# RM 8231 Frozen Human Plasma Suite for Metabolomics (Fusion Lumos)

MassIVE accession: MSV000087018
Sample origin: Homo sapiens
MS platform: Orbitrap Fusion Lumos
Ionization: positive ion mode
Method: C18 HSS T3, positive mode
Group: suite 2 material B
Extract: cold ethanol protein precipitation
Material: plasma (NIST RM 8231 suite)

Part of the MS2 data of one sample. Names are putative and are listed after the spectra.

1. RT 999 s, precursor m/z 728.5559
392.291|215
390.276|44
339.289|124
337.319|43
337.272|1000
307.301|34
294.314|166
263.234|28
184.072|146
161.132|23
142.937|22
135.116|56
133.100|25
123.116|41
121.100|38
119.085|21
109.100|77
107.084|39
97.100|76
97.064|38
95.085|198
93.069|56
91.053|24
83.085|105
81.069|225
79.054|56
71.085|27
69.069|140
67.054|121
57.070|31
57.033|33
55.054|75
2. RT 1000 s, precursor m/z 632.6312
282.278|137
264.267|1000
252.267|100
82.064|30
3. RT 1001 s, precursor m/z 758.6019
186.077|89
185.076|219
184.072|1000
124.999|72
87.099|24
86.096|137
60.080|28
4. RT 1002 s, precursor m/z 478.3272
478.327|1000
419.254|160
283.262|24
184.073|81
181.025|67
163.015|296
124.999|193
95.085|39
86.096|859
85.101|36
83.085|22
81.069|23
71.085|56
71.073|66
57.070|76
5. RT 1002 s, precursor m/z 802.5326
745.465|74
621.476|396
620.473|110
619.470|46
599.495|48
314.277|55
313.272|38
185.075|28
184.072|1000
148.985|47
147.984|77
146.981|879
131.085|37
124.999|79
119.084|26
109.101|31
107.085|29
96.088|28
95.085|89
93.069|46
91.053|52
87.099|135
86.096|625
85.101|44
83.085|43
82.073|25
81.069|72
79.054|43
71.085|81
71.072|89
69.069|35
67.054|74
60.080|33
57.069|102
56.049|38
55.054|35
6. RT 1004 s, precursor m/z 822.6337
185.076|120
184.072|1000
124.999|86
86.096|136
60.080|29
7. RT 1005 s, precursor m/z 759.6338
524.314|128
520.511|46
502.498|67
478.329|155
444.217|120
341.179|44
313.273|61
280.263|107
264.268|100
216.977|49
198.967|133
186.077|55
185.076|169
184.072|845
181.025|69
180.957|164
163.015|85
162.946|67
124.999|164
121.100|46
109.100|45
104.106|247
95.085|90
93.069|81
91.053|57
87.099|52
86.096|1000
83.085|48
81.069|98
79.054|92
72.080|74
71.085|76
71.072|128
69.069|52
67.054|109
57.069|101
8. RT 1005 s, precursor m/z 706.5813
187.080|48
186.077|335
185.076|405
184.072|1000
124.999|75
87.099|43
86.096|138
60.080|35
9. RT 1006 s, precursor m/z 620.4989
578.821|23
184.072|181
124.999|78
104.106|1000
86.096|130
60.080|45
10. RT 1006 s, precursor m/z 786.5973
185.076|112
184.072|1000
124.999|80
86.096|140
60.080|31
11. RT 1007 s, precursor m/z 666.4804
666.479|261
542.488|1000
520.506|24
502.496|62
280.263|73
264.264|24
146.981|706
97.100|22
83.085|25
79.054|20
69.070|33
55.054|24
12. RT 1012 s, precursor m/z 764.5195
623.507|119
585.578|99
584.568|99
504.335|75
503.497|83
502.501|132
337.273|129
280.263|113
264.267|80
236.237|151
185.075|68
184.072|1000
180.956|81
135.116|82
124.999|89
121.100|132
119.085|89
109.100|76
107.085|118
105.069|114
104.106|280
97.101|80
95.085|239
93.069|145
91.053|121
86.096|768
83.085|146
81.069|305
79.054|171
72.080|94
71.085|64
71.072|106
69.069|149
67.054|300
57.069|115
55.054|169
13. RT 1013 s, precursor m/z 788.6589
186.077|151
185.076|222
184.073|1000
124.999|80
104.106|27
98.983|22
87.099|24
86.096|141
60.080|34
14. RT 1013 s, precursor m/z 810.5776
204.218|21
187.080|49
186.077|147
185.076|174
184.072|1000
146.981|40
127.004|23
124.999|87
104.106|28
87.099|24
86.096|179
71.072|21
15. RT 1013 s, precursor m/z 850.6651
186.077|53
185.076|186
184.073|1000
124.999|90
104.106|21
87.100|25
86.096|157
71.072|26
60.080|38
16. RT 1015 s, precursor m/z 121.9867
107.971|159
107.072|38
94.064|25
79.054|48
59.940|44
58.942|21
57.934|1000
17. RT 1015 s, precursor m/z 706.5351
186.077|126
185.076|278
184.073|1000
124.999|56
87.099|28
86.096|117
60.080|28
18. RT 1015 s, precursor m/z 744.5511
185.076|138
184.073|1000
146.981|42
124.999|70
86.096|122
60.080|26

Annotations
1 (728.5559): Composition C41H79NO7P+; not identified further. Likely class: Glycerophospholipids. Estimated probability 1.00.
Fragment ions: 55.054: C4H7+; 67.054: C5H7+; 69.069: C5H9+; 79.054: C6H7+; 81.069: C6H9+; 83.085: C6H11+; 93.069: C7H9+; 95.085: C7H11+; 97.100: C7H13+; 109.100: C8H13+; 123.116: C9H15+; 135.116: C10H15+; 184.072: C5H15NO4P+; 294.314: C20H40N+; 339.289: C24H37N+•; 390.276: C27H36NO+; 392.291: C27H38NO+
2 (632.6312): Fragments are those of a ceramide. Mass fits Cer 18:1;O2/24:0, C42H83NO3, as [M+H-H2O]+. Double-bond positions are not determined.
Fragment ions: 252.267: C17H34N+; 264.267: C18H34N+; 282.278: C18H36NO+
3 (758.6019): Composition C43H85NO7P+; not identified further. Likely class: Glycerophospholipids.
Fragment ions: 86.096: C5H12N+; 124.999: C2H6O4P+; 184.072: C5H15NO4P+
4 (478.3272): Lipid LPC 16:0 (C24H50NO7P, [M+H-H2O]+); chains and positions are not fixed. Estimated probability 0.95.
Fragment ions: 57.070: C4H9+; 71.085: C5H11+; 85.101: C6H13+; 86.096: C5H12N+; 95.085: C7H11+; 124.999: C2H6O4P+; 163.015: C5H8O4P+; 181.025: C5H10O5P+; 184.073: C5H15NO4P+; 478.327: precursor
5 (802.5326): Composition C44H78NNaO8P+; not identified further. Likely class: Glycerophospholipids. Estimated probability 0.97.
Fragment ions: 57.069: C4H9+; 67.054: C5H7+; 71.085: C5H11+; 79.054: C6H7+; 81.069: C6H9+; 83.085: C6H11+; 85.101: C6H13+; 86.096: C5H12N+; 91.053: C7H7+; 93.069: C7H9+; 95.085: C7H11+; 146.981: C2H5NaO4P+; 599.495: C37H68NaO4+; 620.473: C35H68NNaO4P+
6 (822.6337): Lipid: PC O-40:5 (C48H88NO7P, [M+H]+). Sum composition; the individual chains are not resolved.
Fragment ions: 86.096: C5H12N+; 124.999: C2H6O4P+; 184.072: C5H15NO4P+
7 (759.6338): SM 38:1;O2, C43H87N2O6P, [M+H]+; sphingomyelin by its class-specific fragments. Sum composition; the individual chains are not resolved.
Fragment ions: 57.069: C4H9+; 67.054: C5H7+; 69.069: C5H9+; 71.085: C5H11+; 72.080: C4H10N+; 79.054: C6H7+; 81.069: C6H9+; 83.085: C6H11+; 86.096: C5H12N+; 91.053: C7H7+; 93.069: C7H9+; 95.085: C7H11+; 104.106: C5H14NO+; 109.100: C8H13+; 121.100: C9H13+; 124.999: C2H6O4P+; 163.015: C5H8O4P+; 181.025: C5H10O5P+; 184.072: C5H15NO4P+
8 (706.5813): Not annotated.
9 (620.4989): Lipid LPC O-26:1 (C34H70NO6P, [M+H]+); chains and positions are not fixed. Estimated probability 0.98.
Fragment ions: 60.080: C3H10N+; 86.096: C5H12N+; 104.106: C5H14NO+; 124.999: C2H6O4P+; 184.072: C5H15NO4P+
10 (786.5973): PC 36:2, C44H84NO8P, [M+H]+; phosphatidylcholine by its class-specific fragments.
Fragment ions: 86.096: C5H12N+; 124.999: C2H6O4P+; 184.072: C5H15NO4P+
11 (666.4804): Ion C36H70NNaO6P+, likely [M+Na]+ of C36H70NO6P; structure open. Estimated probability 0.90.
Fragment ions: 146.981: C2H5NaO4P+; 542.488: C34H65NNaO2+; 666.479: precursor
Chance of each structure for C36H70NO6P [M+Na]+: CCCCCCCCCCCCCC=CC(O)C(COP1(=O)OCCO1)NC(=O)CCCCCCCCCCCCCCC (in silico) (0.21); none of these (0.79)
12 (764.5195): Ion formula probably C43H75NO8P+. Likely class: Glycerophospholipids. Estimated probability 0.82.
Fragment ions: 55.054: C4H7+; 57.069: C4H9+; 67.054: C5H7+; 69.069: C5H9+; 71.085: C5H11+; 72.080: C4H10N+; 79.054: C6H7+; 81.069: C6H9+; 83.085: C6H11+; 86.096: C5H12N+; 91.053: C7H7+; 93.069: C7H9+; 95.085: C7H11+; 97.101: C7H13+; 104.106: C5H14NO+; 105.069: C8H9+; 107.085: C8H11+; 109.100: C8H13+; 119.085: C9H11+; 121.100: C9H13+; 124.999: C2H6O4P+; 135.116: C10H15+; 184.072: C5H15NO4P+; 264.267: C18H34N+
13 (788.6589): Not annotated.
14 (810.5776): Not annotated.
15 (850.6651): Lipid: PC O-42:5 (C50H92NO7P, [M+H]+). Only the total of carbons and double bonds is known.
Fragment ions: 86.096: C5H12N+; 124.999: C2H6O4P+; 184.073: C5H15NO4P+
16 (121.9867): No confident match or formula.
17 (706.5351): [M+H]+ of PC 30:0, C38H76NO8P (rule-based lipid annotation).
Fragment ions: 86.096: C5H12N+; 124.999: C2H6O4P+; 184.073: C5H15NO4P+
18 (744.5511): Ion C41H79NO8P+, likely [M+H]+ of C41H78NO8P; structure open. Likely class: Glycerophospholipids. Estimated probability 0.96.
Fragment ions: 86.096: C5H12N+; 124.999: C2H6O4P+; 184.073: C5H15NO4P+
